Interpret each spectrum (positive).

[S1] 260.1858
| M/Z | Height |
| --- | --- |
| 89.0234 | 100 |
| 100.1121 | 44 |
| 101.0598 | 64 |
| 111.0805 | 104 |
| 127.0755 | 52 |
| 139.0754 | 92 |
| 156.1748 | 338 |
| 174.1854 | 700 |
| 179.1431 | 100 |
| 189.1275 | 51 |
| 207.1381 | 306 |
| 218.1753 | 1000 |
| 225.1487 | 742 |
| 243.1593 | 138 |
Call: Composition C13H26NO4+; not identified further. Elutes at 357 s.
Peak assignments: 89.0234 C3H5O3+ (C10H21NO lost); 100.1121 C6H14N+ (C7H12O4 lost); 101.0598 C5H9O2+ (C8H17NO2 lost); 111.0805 C7H11O+ (C6H15NO3 lost); 127.0755 C7H11O2+ (C6H15NO2 lost); 139.0754 C8H11O2+ (C5H15NO2 lost); 156.1748 C10H22N+ (C3H4O4 lost); 174.1854 C10H24NO+ (C3H2O3 lost); 179.1431 C12H19O+ (CH7NO3 lost); 189.1275 C13H17O+ (H9NO3 lost); 207.1381 C13H19O2+ (2 H2O + NH3 lost); 218.1753 C11H24NO3+ (C2H2O lost); 225.1487 C13H21O3+ (H2O + NH3 lost); 243.1593 C13H23O4+ (NH3 lost)

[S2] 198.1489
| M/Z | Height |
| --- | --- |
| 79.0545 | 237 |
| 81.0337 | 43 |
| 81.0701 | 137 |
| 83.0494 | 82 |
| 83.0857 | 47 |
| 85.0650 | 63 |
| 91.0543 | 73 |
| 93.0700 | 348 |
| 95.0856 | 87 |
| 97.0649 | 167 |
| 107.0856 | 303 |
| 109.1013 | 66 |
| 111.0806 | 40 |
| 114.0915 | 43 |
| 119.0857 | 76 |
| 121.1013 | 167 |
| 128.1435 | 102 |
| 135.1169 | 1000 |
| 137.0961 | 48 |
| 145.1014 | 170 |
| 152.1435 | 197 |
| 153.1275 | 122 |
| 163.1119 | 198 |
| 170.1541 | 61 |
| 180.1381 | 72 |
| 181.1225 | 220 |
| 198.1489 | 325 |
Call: Composition C11H20NO2+; not identified further. Elutes at 357 s.
Peak assignments: 79.0545 C6H7+ (C5H13NO2 lost); 81.0337 C5H5O+ (C6H15NO lost); 81.0701 C6H9+ (C5H11NO2 lost); 83.0494 C5H7O+ (C6H13NO lost); 83.0857 C6H11+ (C5H9NO2 lost); 85.0650 C5H9O+ (C6H11NO lost); 91.0543 C7H7+ (C4H13NO2 lost); 93.0700 C7H9+ (C4H11NO2 lost); 95.0856 C7H11+ (C4H9NO2 lost); 97.0649 C6H9O+ (C5H11NO lost); 107.0856 C8H11+ (C3H9NO2 lost); 109.1013 C8H13+ (C3H7NO2 lost); 111.0806 C7H11O+ (C4H9NO lost); 114.0915 C6H12NO+ (C5H8O lost); 119.0857 C9H11+ (C2H9NO2 lost); 121.1013 C9H13+ (C2H7NO2 lost); 128.1435 C8H18N+ (C3H2O2 lost); 135.1169 C10H15+ (CH5NO2 lost); 137.0961 C9H13O+ (C2H7NO lost); 145.1014 C11H13+ (2 H2O + NH3 lost); 152.1435 C10H18N+ (CH2O2 lost); 153.1275 C10H17O+ (CH3NO lost); 163.1119 C11H15O+ (H2O + NH3 lost); 170.1541 C10H20NO+ (CO lost); 180.1381 C11H18NO+ (H2O lost); 181.1225 C11H17O2+ (NH3 lost); 198.1489 precursor

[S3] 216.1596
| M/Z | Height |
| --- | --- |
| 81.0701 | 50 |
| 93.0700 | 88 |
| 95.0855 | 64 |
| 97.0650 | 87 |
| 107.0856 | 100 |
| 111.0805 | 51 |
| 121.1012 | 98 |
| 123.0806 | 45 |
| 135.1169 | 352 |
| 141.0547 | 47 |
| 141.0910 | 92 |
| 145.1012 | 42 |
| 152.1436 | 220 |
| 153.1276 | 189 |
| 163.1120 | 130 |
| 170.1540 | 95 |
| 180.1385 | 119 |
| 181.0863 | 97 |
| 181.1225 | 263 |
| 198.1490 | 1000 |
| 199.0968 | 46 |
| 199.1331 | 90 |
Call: C11H22NO3+; most likely C11H21NO3 as [M+H]+. No structure assigned. Elutes at 357 s.
Peak assignments: 81.0701 C6H9+ (C5H13NO3 lost); 93.0700 C7H9+ (C4H13NO3 lost); 95.0855 C7H11+ (C4H11NO3 lost); 97.0650 C6H9O+ (C5H13NO2 lost); 107.0856 C8H11+ (C3H11NO3 lost); 111.0805 C7H11O+ (C4H11NO2 lost); 121.1012 C9H13+ (C2H9NO3 lost); 123.0806 C8H11O+ (C3H11NO2 lost); 135.1169 C10H15+ (CH7NO3 lost); 141.0910 C8H13O2+ (C3H9NO lost); 145.1012 C11H13+ (H9NO3 lost); 152.1436 C10H18N+ (CH2O2 + H2O lost); 153.1276 C10H17O+ (CH5NO2 lost); 163.1120 C11H15O+ (2 H2O + NH3 lost); 170.1540 C10H20NO+ (CH2O2 lost); 180.1385 C11H18NO+ (2 H2O lost); 181.1225 C11H17O2+ (H2O + NH3 lost); 198.1490 C11H20NO2+ (H2O lost); 199.1331 C11H19O3+ (NH3 lost)
Structure candidates for C11H21NO3 [M+H]+, most likely first: 11-amino-11-oxoundecanoic acid, NC(=O)CCCCCCCCCC(=O)O (in silico): 19%; 11-amino-2-oxoundecanoic acid, NCCCCCCCCCC(=O)C(=O)O: 3%; none of these: 78%

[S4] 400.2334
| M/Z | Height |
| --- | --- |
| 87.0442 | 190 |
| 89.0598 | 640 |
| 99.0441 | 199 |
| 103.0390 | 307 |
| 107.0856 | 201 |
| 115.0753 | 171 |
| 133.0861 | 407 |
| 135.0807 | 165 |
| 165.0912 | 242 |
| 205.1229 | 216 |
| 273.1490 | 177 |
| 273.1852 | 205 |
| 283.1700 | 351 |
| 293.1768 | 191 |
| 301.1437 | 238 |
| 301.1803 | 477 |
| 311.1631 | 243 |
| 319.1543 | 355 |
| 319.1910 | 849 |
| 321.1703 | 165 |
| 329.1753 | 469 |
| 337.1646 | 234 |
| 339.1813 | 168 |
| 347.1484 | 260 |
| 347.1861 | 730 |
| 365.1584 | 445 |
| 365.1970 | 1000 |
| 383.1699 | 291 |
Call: C20H34NO7+; most likely C20H30O7 as [M+NH4]+. No structure assigned. Elutes at 360 s.
Peak assignments: 87.0442 C4H7O2+; 89.0598 C4H9O2+; 99.0441 C5H7O2+; 103.0390 C4H7O3+; 107.0856 C8H11+; 115.0753 C6H11O2+; 133.0861 C6H13O3+; 135.0807 C9H11O+; 165.0912 C10H13O2+; 205.1229 C13H17O2+ (C7H17NO5 lost); 273.1490 C17H21O3+ (C3H13NO4 lost); 273.1852 C18H25O2+ (C2H9NO5 lost); 283.1700 C19H23O2+ (CH11NO5 lost); 301.1437 C18H21O4+ (C2H13NO3 lost); 301.1803 C19H25O3+ (CH9NO4 lost); 319.1543 C18H23O5+ (C2H11NO2 lost); 319.1910 C19H27O4+ (CH7NO3 lost); 321.1703 C18H25O5+ (C2H9NO2 lost); 329.1753 C20H25O4+ (H9NO3 lost); 337.1646 C18H25O6+ (C2H9NO lost); 339.1813 C18H27O6+ (C2H7NO lost); 347.1861 C20H27O5+ (2 H2O + NH3 lost); 365.1970 C20H29O6+ (H2O + NH3 lost)

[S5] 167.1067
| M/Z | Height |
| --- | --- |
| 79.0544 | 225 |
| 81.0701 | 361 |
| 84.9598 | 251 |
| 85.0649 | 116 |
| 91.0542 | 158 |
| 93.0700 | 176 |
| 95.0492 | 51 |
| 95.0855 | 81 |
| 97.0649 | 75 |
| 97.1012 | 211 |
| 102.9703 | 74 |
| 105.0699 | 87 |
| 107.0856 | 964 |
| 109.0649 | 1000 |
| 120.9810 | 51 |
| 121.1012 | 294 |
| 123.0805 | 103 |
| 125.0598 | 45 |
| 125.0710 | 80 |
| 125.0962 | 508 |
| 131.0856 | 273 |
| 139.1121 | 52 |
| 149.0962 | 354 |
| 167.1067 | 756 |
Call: Composition C10H15O2+; not identified further. Elutes at 361 s.
Peak assignments: 79.0544 C6H7+ (C4H8O2 lost); 81.0701 C6H9+ (C4H6O2 lost); 85.0649 C5H9O+ (C5H6O lost); 91.0542 C7H7+ (C3H8O2 lost); 93.0700 C7H9+ (C3H6O2 lost); 95.0492 C6H7O+ (C4H8O lost); 95.0855 C7H11+ (C3H4O2 lost); 97.0649 C6H9O+ (C4H6O lost); 97.1012 C7H13+ (C3H2O2 lost); 105.0699 C8H9+ (C2H6O2 lost); 107.0856 C8H11+ (C2H4O2 lost); 109.0649 C7H9O+ (C3H6O lost); 121.1012 C9H13+ (CH2O2 lost); 123.0805 C8H11O+ (C2H4O lost); 125.0598 C7H9O2+ (C3H6 lost); 125.0962 C8H13O+ (C2H2O lost); 131.0856 C10H11+ (2 H2O lost); 139.1121 C9H15O+ (CO lost); 149.0962 C10H13O+ (H2O lost); 167.1067 precursor

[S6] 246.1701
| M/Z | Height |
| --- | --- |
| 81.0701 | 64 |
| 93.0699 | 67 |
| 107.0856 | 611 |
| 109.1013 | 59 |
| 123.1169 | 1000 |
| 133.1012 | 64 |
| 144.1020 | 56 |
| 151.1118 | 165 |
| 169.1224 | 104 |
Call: Composition C12H24NO4+; not identified further. Likely class: Prenol lipids. Elutes at 361 s.
Peak assignments: 81.0701 C6H9+ (C6H15NO4 lost); 93.0699 C7H9+ (C5H15NO4 lost); 107.0856 C8H11+ (C4H13NO4 lost); 109.1013 C8H13+ (C4H11NO4 lost); 123.1169 C9H15+ (C3H9NO4 lost); 133.1012 C10H13+ (C2H11NO4 lost); 151.1118 C10H15O+ (C2H9NO3 lost); 169.1224 C10H17O2+ (C2H7NO2 lost)

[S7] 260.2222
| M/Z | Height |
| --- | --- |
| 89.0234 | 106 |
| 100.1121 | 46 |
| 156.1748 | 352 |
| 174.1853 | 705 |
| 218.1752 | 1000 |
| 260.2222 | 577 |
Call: C14H30NO3+; most likely C14H29NO3 as [M+H]+. No structure assigned. Elutes at 364 s.
Peak assignments: 89.0234 C3H5O3+ (C11H25N lost); 100.1121 C6H14N+ (C8H16O3 lost); 156.1748 C10H22N+ (C4H8O3 lost); 174.1853 C10H24NO+ (C4H6O2 lost); 218.1752 C11H24NO3+ (C3H6 lost); 260.2222 precursor

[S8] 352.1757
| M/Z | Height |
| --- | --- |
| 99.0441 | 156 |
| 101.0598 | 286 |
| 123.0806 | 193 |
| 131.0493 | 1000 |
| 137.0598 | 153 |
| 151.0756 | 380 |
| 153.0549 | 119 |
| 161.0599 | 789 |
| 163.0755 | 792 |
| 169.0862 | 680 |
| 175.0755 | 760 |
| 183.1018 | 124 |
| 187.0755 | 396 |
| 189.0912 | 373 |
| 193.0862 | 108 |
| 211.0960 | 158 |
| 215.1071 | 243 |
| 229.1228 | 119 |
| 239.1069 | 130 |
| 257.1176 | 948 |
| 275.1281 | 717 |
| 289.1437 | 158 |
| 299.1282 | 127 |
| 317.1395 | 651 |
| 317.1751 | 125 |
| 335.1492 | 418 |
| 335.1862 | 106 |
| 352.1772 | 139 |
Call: Composition C18H26NO6+; not identified further. Elutes at 366 s.
Peak assignments: 99.0441 C5H7O2+; 101.0598 C5H9O2+; 123.0806 C8H11O+; 131.0493 C9H7O+; 137.0598 C8H9O2+; 151.0756 C9H11O2+; 153.0549 C8H9O3+ (C10H17NO3 lost); 161.0599 C10H9O2+ (C8H17NO4 lost); 163.0755 C10H11O2+ (C8H15NO4 lost); 169.0862 C9H13O3+ (C9H13NO3 lost); 175.0755 C11H11O2+ (C7H15NO4 lost); 183.1018 C10H15O3+ (C8H11NO3 lost); 187.0755 C12H11O2+ (C6H15NO4 lost); 189.0912 C12H13O2+ (C6H13NO4 lost); 193.0862 C11H13O3+ (C7H13NO3 lost); 211.0960 C11H15O4+ (C7H11NO2 lost); 215.1071 C14H15O2+ (C4H11NO4 lost); 229.1228 C15H17O2+ (C3H9NO4 lost); 239.1069 C16H15O2+ (C2H11NO4 lost); 257.1176 C16H17O3+ (C2H9NO3 lost); 275.1281 C16H19O4+ (C2H7NO2 lost); 289.1437 C17H21O4+ (CH5NO2 lost); 299.1282 C18H19O4+ (2 H2O + NH3 lost); 317.1395 C18H21O5+ (H2O + NH3 lost); 335.1492 C18H23O6+ (NH3 lost); 352.1772 precursor

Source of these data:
Source given for the study: environmental samples
Mass spectrometer: Q Exactive
Study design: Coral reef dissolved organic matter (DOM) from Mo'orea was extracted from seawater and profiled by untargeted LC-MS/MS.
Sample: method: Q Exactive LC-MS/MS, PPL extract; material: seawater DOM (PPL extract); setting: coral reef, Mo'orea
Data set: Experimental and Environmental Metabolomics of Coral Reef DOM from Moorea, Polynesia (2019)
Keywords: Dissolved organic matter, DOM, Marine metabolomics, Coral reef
